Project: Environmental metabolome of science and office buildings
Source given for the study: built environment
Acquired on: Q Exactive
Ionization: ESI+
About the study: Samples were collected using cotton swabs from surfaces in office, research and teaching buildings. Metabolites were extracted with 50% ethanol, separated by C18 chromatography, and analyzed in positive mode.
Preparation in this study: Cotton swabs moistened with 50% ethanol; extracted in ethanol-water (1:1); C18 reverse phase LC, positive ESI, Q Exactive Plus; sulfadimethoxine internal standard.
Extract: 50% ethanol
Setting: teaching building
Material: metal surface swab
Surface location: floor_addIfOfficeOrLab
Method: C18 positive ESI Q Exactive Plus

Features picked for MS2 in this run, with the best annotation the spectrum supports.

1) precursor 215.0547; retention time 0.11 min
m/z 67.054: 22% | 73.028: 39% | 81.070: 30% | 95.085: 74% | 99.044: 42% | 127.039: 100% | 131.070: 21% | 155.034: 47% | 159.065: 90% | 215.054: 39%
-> The ion is C9H11O6+. (p = 0.94).
Annotated peaks: 67.054: C5H7+; 73.028: C3H5O2+; 81.070: C6H9+; 99.044: C5H7O2+; 127.039: C6H7O3+; 131.070: C6H11O3+; 155.034: C7H7O4+; 159.065: C7H11O4+; 215.054: C9H11O6+ precursor

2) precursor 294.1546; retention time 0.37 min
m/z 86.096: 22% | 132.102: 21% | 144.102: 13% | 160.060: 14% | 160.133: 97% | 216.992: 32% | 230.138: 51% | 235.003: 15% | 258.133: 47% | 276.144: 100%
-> Ion C12H24NO7+, likely [M+H]+ of C12H23NO7; structure open. Likely class: Carboxylic acids and derivatives. (p = 0.99).
Annotated peaks: 86.096: C5H12N+; 132.102: C6H14NO2+; 144.102: C7H14NO2+; 160.060: C6H10NO4+; 160.133: C8H18NO2+; 230.138: C11H20NO4+; 258.133: C12H20NO5+; 276.144: C12H22NO6+

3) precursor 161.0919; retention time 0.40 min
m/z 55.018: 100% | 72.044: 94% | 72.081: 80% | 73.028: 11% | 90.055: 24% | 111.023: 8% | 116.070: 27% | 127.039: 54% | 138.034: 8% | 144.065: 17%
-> Ion C6H13N2O3+, likely [M+NH4]+ of C6H9NO3; structure open. (p = 0.77).
Annotated peaks: 55.018: C3H3O+; 72.044: C3H6NO+; 72.081: C4H10N+; 73.028: C3H5O2+; 90.055: C3H8NO2+; 116.070: C5H10NO2+; 144.065: C6H10NO3+
Ranked candidates for C6H9NO3 [M+NH4]+: 0.49 (3-amino-3-oxopropyl) prop-2-enoate, C=CC(=O)OCCC(N)=O; 0.09 (1-amino-1-oxopropan-2-yl) prop-2-enoate, C=CC(=O)OC(C)C(N)=O; 0.42 other

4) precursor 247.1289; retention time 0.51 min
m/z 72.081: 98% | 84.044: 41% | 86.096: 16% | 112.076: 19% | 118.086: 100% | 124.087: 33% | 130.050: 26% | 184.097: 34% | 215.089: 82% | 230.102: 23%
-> Ion C10H19N2O5+, likely [M+H]+ of C10H18N2O5; structure open. Likely class: Carboxylic acids and derivatives. (p = 0.99).
Annotated peaks: 72.081: C4H10N+; 84.044: C4H6NO+; 86.096: C5H12N+; 112.076: C6H10NO+; 118.086: C5H12NO2+; 130.050: C5H8NO3+; 184.097: C9H14NO3+; 230.102: C10H16NO5+
Ranked candidates for C10H18N2O5 [M+H]+: 0.20 gamma-glutamylvaline, CC(C)C(NC(=O)CCC(N)C(=O)O)C(=O)O; 0.08 2-amino-5-[[(1S)-1-carboxybutyl]amino]-5-oxopentanoic acid, CCCC(NC(=O)CCC(N)C(=O)O)C(=O)O; 0.72 other

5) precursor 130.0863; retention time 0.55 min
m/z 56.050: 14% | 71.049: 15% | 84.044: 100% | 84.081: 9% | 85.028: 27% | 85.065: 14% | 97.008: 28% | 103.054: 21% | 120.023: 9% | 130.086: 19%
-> The ion is C6H12NO2+. (p = 1.00).
Annotated peaks: 56.050: C3H6N+; 71.049: C4H7O+; 84.044: C4H6NO+; 84.081: C5H10N+; 85.028: C4H5O2+; 85.065: C5H9O+; 130.086: C6H12NO2+ precursor

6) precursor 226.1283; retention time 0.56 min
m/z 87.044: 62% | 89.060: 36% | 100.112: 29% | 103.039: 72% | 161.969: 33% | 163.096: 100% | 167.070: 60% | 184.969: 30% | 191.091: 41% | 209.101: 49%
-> The ion is C8H20NO6+. (p = 0.97).
Annotated peaks: 87.044: C4H7O2+; 89.060: C4H9O2+; 103.039: C4H7O3+; 163.096: C7H15O4+; 191.091: C8H15O5+; 209.101: C8H17O6+

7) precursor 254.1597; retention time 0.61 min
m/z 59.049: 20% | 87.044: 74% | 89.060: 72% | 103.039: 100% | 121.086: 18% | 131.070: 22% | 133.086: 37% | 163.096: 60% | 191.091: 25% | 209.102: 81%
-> Ion C10H24NO6+, likely [M+NH4]+ of C10H20O6; structure open. (p = 0.92).
Annotated peaks: 59.049: C3H7O+; 87.044: C4H7O2+; 89.060: C4H9O2+; 103.039: C4H7O3+; 121.086: C5H13O3+; 131.070: C6H11O3+; 133.086: C6H13O3+; 163.096: C7H15O4+; 191.091: C8H15O5+; 209.102: C8H17O6+

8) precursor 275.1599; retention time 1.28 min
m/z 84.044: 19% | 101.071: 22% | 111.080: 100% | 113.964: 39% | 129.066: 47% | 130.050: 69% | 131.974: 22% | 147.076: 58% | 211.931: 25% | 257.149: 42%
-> Ion C12H23N2O5+, likely [M+H]+ of C12H22N2O5; structure open. Likely class: Carboxylic acids and derivatives. (p = 0.98).
Annotated peaks: 84.044: C4H6NO+; 101.071: C4H9N2O+; 111.080: C7H11O+; 129.066: C5H9N2O2+; 130.050: C5H8NO3+; 147.076: C5H11N2O3+; 257.149: C12H21N2O4+
Ranked candidates for C12H22N2O5 [M+H]+: 0.10 N(2)-(3-hydroxy-3-methylhexanoyl)-glutamine, CCCC(C)(O)CC(=O)NC(CCC(N)=O)C(=O)O; 0.03 5-amino-2-(3-hydroxyheptanoylamino)-5-oxopentanoic acid, CCCCC(O)CC(=O)NC(CCC(N)=O)C(=O)O (in silico); 0.87 other

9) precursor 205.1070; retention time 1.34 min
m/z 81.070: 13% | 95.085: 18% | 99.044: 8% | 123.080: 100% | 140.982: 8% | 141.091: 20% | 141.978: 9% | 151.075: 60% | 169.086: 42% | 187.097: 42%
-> Ion C9H17O5+, likely [M+H]+ of C9H16O5; structure open. (p = 0.99).
Annotated peaks: 81.070: C6H9+; 95.085: C7H11+; 99.044: C5H7O2+; 123.080: C8H11O+; 141.091: C8H13O2+; 151.075: C9H11O2+; 169.086: C9H13O3+; 187.097: C9H15O4+

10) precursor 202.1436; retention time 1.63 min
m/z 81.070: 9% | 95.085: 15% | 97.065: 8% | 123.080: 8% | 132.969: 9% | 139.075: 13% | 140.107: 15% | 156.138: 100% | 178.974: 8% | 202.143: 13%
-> The ion is C10H20NO3+. (p = 1.00).
Annotated peaks: 81.070: C6H9+; 95.085: C7H11+; 97.065: C6H9O+; 123.080: C8H11O+; 139.075: C8H11O2+; 140.107: C8H14NO+; 156.138: C9H18NO+; 202.143: C10H20NO3+ precursor

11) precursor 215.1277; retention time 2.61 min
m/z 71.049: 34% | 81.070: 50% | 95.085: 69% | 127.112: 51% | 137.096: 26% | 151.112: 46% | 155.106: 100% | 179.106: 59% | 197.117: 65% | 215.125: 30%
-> The ion is C11H19O4+. (p = 1.00).
Annotated peaks: 71.049: C4H7O+; 81.070: C6H9+; 95.085: C7H11+; 127.112: C8H15O+; 137.096: C9H13O+; 151.112: C10H15O+; 155.106: C9H15O2+; 179.106: C11H15O2+; 197.117: C11H17O3+; 215.125: C11H19O4+ precursor

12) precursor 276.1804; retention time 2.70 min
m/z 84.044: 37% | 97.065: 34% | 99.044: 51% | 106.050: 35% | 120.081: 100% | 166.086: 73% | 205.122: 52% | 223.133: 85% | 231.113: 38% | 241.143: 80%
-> The ion is C13H26NO5+. (p = 1.00).
Annotated peaks: 97.065: C6H9O+; 99.044: C5H7O2+; 205.122: C13H17O2+; 223.133: C13H19O3+; 241.143: C13H21O4+

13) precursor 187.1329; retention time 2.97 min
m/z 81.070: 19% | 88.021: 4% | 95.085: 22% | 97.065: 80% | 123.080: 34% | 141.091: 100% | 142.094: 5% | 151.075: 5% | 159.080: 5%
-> Ion C10H19O3+, likely [M+H]+ of C10H18O3; structure open. (p = 0.95).
Annotated peaks: 81.070: C6H9+; 95.085: C7H11+; 97.065: C6H9O+; 123.080: C8H11O+; 141.091: C8H13O2+
Ranked candidates for C10H18O3 [M+H]+: 0.09 ethyl 3-(oxan-3-yl)propanoate, CCOC(=O)CCC1CCCOC1; 0.04 ethyl 2-(2-methyloxan-4-yl)acetate, CCOC(=O)CC1CCOC(C)C1; 0.87 other

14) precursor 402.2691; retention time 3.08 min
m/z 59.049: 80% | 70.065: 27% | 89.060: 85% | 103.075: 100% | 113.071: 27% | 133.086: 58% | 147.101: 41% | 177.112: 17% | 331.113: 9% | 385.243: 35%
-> The ion is C17H40NO9+. Likely class: Organooxygen compounds. (p = 1.00).
Annotated peaks: 59.049: C3H7O+; 89.060: C4H9O2+; 103.075: C5H11O2+; 133.086: C6H13O3+; 147.101: C7H15O3+; 177.112: C8H17O4+; 385.243: C17H37O9+

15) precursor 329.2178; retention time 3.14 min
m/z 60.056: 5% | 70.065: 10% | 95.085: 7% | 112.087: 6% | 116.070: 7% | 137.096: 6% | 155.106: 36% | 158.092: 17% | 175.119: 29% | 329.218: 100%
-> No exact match. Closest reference: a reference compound, CCCC=CC(=O)NC(CCCNC(=N)N)C(=O)O ([M+H]+ 271.1765), shifted by +58.0419 (+C3H6O). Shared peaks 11, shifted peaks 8. Ion C15H29N4O4+, neutral C15H28N4O4. The link is tentative.
Annotated peaks: 70.065: C4H8N+; 112.087: C5H10N3+; 116.070: C5H10NO2+; 137.096: C9H13O+; 155.106: C9H15O2+; 158.092: C6H12N3O2+; 175.119: C6H15N4O2+; 329.218: C15H29N4O4+ precursor

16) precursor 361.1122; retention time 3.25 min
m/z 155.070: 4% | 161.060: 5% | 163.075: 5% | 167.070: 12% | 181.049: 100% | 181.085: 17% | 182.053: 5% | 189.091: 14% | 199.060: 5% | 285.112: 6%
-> Ion C15H21O10+, likely [M+H]+ of C15H20O10; structure open. (p = 0.94).
Annotated peaks: 155.070: C8H11O3+; 161.060: C10H9O2+; 163.075: C10H11O2+; 167.070: C9H11O3+; 181.049: C9H9O4+; 181.085: C10H13O3+; 189.091: C12H13O2+; 199.060: C9H11O5+
Ranked candidates for C15H20O10 [M+H]+: 0.29 COc1cc(C(=O)OCC2OC(O)C(O)C(O)C2O)cc(OC)c1O; 0.03 Benzoic acid + 1O, 2MeO, O-Hex, COc1cc(C(=O)OC2OC(CO)C(O)C(O)C2O)cc(OC)c1O; 0.03 syringoylglucose, COc1cc(C(=O)C(=O)C(O)C(O)C(O)C(O)CO)cc(OC)c1O; 0.65 other

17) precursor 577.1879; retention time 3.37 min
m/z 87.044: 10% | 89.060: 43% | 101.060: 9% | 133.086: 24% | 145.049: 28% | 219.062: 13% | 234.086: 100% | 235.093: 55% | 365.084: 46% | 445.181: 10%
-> Ion C26H34NaO13+, likely [M+Na]+ of C26H34O13; structure open. Likely class: Tannins. (p = 0.96).
Annotated peaks: 87.044: C4H7O2+; 89.060: C4H9O2+; 101.060: C5H9O2+; 133.086: C6H13O3+; 145.049: C6H9O4+; 219.062: C10H12NaO4+; 234.086: C11H15NaO4+•; 235.093: C11H16NaO4+; 365.084: C15H18NaO9+; 445.181: C22H30NaO8+
Ranked candidates for C26H34O13 [M+Na]+: 0.20 COc1cc(C(=O)OCC2OC(Oc3c(OC)cc(CCCO)cc3OC)C(O)C(O)C2O)cc(OC)c1O (in silico); 0.80 other

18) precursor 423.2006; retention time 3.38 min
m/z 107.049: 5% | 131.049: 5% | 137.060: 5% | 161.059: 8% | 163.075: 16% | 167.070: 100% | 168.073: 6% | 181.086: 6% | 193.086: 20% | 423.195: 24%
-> The ion is C22H31O8+. Likely class: Dibenzylbutane lignans. (p = 1.00).
Annotated peaks: 107.049: C7H7O+; 131.049: C9H7O+; 137.060: C8H9O2+; 161.059: C10H9O2+; 163.075: C10H11O2+; 167.070: C9H11O3+; 181.086: C10H13O3+; 193.086: C11H13O3+

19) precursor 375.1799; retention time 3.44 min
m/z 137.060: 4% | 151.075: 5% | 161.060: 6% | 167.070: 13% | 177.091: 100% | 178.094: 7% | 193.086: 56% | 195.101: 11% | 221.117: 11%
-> The ion is C21H27O6+. (p = 0.97).
Annotated peaks: 137.060: C8H9O2+; 151.075: C9H11O2+; 161.060: C10H9O2+; 167.070: C9H11O3+; 177.091: C11H13O2+; 193.086: C11H13O3+; 195.101: C11H15O3+; 221.117: C13H17O3+

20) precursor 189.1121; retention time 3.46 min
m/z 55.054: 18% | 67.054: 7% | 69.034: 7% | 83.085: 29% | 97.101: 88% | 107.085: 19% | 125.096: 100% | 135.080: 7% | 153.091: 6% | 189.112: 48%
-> The ion is C9H17O4+. Likely class: Fatty Acyls. Possibly formed in the source. (p = 1.00).
Annotated peaks: 55.054: C4H7+; 67.054: C5H7+; 69.034: C4H5O+; 83.085: C6H11+; 97.101: C7H13+; 107.085: C8H11+; 125.096: C8H13O+; 135.080: C9H11O+; 153.091: C9H13O2+; 189.112: C9H17O4+ precursor

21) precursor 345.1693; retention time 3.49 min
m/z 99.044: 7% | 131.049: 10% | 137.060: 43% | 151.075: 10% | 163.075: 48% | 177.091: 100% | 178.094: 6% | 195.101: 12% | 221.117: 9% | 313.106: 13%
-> Ion C20H25O5+, likely [M+H]+ of C20H24O5; structure open. (p = 0.92).
Annotated peaks: 99.044: C5H7O2+; 131.049: C9H7O+; 137.060: C8H9O2+; 151.075: C9H11O2+; 163.075: C10H11O2+; 177.091: C11H13O2+; 195.101: C11H15O3+; 221.117: C13H17O3+

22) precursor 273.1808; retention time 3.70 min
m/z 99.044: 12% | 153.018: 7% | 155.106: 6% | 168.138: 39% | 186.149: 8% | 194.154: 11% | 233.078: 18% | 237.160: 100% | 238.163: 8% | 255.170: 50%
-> Tentative composition C13H25N2O4+. (p = 0.62).
Annotated peaks: 99.044: C5H7O2+; 155.106: C9H15O2+; 168.138: C10H18NO+; 186.149: C10H20NO2+; 194.154: C12H20NO+; 237.160: C13H21N2O2+; 255.170: C13H23N2O3+

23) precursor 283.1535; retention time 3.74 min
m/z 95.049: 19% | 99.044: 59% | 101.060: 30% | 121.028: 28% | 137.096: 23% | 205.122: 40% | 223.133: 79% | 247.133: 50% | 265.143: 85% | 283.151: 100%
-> Unassigned.

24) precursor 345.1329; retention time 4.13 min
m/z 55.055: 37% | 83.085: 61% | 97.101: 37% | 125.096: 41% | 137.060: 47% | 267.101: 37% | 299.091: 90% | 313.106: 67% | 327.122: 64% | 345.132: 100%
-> Ion C19H21O6+, likely [M+H]+ of C19H20O6; structure open. (p = 0.95).
Annotated peaks: 55.055: C4H7+; 83.085: C6H11+; 97.101: C7H13+; 125.096: C8H13O+; 137.060: C8H9O2+; 267.101: C17H15O3+; 299.091: C17H15O5+; 313.106: C18H17O5+; 327.122: C19H19O5+; 345.132: C19H21O6+ precursor

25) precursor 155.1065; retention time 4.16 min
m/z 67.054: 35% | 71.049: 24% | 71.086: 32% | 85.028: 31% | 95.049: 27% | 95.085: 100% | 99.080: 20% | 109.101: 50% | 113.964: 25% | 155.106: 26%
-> The ion is C9H15O2+. (p = 1.00).
Annotated peaks: 67.054: C5H7+; 71.049: C4H7O+; 71.086: C5H11+; 85.028: C4H5O2+; 95.049: C6H7O+; 95.085: C7H11+; 99.080: C6H11O+; 109.101: C8H13+; 155.106: C9H15O2+ precursor
Ranked candidates: 0.10 5-pentyl-3H-furan-2-one, CCCCCC1=CCC(=O)O1 as [M+H]+; 0.06 4-oxononanoic acid, CCCCCC(=O)CCC(=O)O as [M+H-H2O]+; 0.84 other

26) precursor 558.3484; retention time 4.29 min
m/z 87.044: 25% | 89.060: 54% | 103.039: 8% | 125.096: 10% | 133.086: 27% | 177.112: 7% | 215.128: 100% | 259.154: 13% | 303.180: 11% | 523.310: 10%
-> Ion C25H52NO12+, likely [M+NH4]+ of C25H48O12; structure open. (p = 0.92).
Annotated peaks: 87.044: C4H7O2+; 89.060: C4H9O2+; 103.039: C4H7O3+; 125.096: C8H13O+; 133.086: C6H13O3+; 177.112: C8H17O4+; 215.128: C11H19O4+; 259.154: C13H23O5+; 303.180: C15H27O6+; 523.310: C25H47O11+
Ranked candidates for C25H48O12 [M+NH4]+: 0.09 O=C(O)CCCCCCCC(=O)OCCOCCOCCOCCOCCOCCOCCOCCO (in silico); 0.04 O=C(CCCCCCCC(=O)OCCOCCOCCOCCO)OCCOCCOCCOCCO (in silico); 0.87 other

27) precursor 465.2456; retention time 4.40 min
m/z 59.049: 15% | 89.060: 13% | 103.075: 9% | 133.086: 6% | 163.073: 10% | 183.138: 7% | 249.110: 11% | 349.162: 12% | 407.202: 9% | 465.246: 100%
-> Ion C23H38NaO8+, likely [M+Na]+ of C23H38O8; structure open. (p = 0.93).
Annotated peaks: 59.049: C3H7O+; 89.060: C4H9O2+; 103.075: C5H11O2+; 133.086: C6H13O3+; 163.073: C8H12NaO2+; 183.138: C11H19O2+; 249.110: C12H18NaO4+; 349.162: C17H26NaO6+; 465.246: C23H38NaO8+ precursor

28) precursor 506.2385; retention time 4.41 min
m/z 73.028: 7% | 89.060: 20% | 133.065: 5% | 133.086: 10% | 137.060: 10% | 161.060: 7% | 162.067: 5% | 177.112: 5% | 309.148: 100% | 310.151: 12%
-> Ion C26H36NO9+, likely [M+NH4]+ of C26H32O9; structure open. (p = 0.96).
Annotated peaks: 73.028: C3H5O2+; 89.060: C4H9O2+; 133.065: C9H9O+; 133.086: C6H13O3+; 137.060: C8H9O2+; 161.060: C10H9O2+; 177.112: C8H17O4+; 309.148: C20H21O3+

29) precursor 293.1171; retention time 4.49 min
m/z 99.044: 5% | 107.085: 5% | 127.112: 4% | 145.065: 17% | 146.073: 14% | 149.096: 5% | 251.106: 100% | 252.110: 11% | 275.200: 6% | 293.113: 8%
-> The ion is C19H17O3+. (p = 1.00).
Annotated peaks: 99.044: C5H7O2+; 107.085: C8H11+; 145.065: C10H9O+; 146.073: C10H10O+•; 251.106: C17H15O2+

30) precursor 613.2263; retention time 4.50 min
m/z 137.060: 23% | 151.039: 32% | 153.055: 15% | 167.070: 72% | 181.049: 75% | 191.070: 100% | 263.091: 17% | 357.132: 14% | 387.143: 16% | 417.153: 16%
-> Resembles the [M+H]+ spectrum of HDPP-syringaresinol (COc1cc(C(=O)C(CO)Oc2c(OC)cc(C3OCC4C(c5cc(OC)c(O)c(OC)c5)OCC34)cc2OC)cc(OC)c1O, m/z 643.2385); the precursor differs by -CH2O. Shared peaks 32, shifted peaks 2. Likely C32H36O12, observed as [M+H]+. The scaffold is a hypothesis.
Annotated peaks: 137.060: C8H9O2+; 151.039: C8H7O3+; 153.055: C8H9O3+; 167.070: C9H11O3+; 181.049: C9H9O4+; 191.070: C11H11O3+; 263.091: C14H15O5+; 357.132: C20H21O6+; 387.143: C21H23O7+; 417.153: C22H25O8+

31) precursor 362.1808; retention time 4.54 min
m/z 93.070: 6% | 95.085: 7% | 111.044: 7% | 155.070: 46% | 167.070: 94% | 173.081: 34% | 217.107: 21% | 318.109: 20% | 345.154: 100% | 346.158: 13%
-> Ion C16H28NO8+, likely [M+NH4]+ of C16H24O8; structure open. (p = 0.98).
Annotated peaks: 93.070: C7H9+; 95.085: C7H11+; 111.044: C6H7O2+; 155.070: C8H11O3+; 167.070: C9H11O3+; 173.081: C8H13O4+; 217.107: C10H17O5+; 345.154: C16H25O8+
Ranked candidates for C16H24O8 [M+NH4]+: 0.20 1,4,11,14-tetraoxacycloicosane-5,10,15,20-tetrone, O=C1CCCCC(=O)OCCOC(=O)CCCCC(=O)OCCO1; 0.05 CC1CC(=O)OC(C)CC(=O)OC(C)CC(=O)OC(C)CC(=O)O1; 0.75 other

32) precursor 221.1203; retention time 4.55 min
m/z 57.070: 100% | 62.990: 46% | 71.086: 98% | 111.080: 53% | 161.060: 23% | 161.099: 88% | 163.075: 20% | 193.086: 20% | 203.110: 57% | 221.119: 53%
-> Unknown.

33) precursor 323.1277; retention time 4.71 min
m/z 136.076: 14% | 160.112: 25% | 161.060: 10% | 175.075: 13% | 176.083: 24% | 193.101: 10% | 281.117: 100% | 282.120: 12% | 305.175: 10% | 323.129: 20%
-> The ion is C20H19O4+. (p = 0.99).
Annotated peaks: 161.060: C10H9O2+; 175.075: C11H11O2+; 176.083: C11H12O2+•; 193.101: C15H13+; 281.117: C18H17O3+; 323.129: C20H19O4+ precursor

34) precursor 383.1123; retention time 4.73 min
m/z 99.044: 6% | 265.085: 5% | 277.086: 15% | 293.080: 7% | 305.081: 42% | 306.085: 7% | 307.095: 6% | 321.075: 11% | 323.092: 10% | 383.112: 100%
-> The ion is C21H19O7+. (p = 1.00).
Annotated peaks: 99.044: C5H7O2+; 265.085: C17H13O3+; 277.086: C18H13O3+; 293.080: C18H13O4+; 305.081: C19H13O4+; 307.095: C19H15O4+; 321.075: C19H13O5+; 323.092: C19H15O5+; 383.112: C21H19O7+ precursor

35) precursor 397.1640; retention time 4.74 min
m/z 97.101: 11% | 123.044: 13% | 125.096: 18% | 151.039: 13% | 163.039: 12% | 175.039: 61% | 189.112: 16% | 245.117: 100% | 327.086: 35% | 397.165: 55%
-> Tentative composition C23H25O6+. (p = 0.68).
Annotated peaks: 97.101: C7H13+; 123.044: C7H7O2+; 125.096: C8H13O+; 151.039: C8H7O3+; 163.039: C9H7O3+; 175.039: C10H7O3+; 189.112: C9H17O4+; 245.117: C15H17O3+; 327.086: C18H15O6+; 397.165: C23H25O6+ precursor

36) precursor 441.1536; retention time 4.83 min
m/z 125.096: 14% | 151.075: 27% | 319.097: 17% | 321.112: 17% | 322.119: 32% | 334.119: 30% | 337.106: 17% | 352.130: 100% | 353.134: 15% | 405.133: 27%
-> Tentative composition C24H25O8+. (p = 0.56).
Annotated peaks: 125.096: C8H13O+; 151.075: C9H11O2+; 319.097: C20H15O4+; 321.112: C20H17O4+; 322.119: C20H18O4+•; 334.119: C21H18O4+•; 337.106: C20H17O5+; 352.130: C21H20O5+•; 405.133: C24H21O6+

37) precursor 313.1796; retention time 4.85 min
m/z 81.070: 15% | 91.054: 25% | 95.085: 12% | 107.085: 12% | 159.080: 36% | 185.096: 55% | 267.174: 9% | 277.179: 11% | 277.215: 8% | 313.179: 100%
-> The ion is C20H25O3+. (p = 1.00).
Annotated peaks: 81.070: C6H9+; 91.054: C7H7+; 95.085: C7H11+; 107.085: C8H11+; 159.080: C11H11O+; 185.096: C13H13O+; 267.174: C19H23O+; 313.179: C20H25O3+ precursor

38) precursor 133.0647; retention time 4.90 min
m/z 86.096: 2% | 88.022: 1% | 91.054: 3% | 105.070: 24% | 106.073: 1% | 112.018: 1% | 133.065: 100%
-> The ion is C9H9O+. (p = 1.00).
Annotated peaks: 91.054: C7H7+; 105.070: C8H9+; 133.065: C9H9O+ precursor
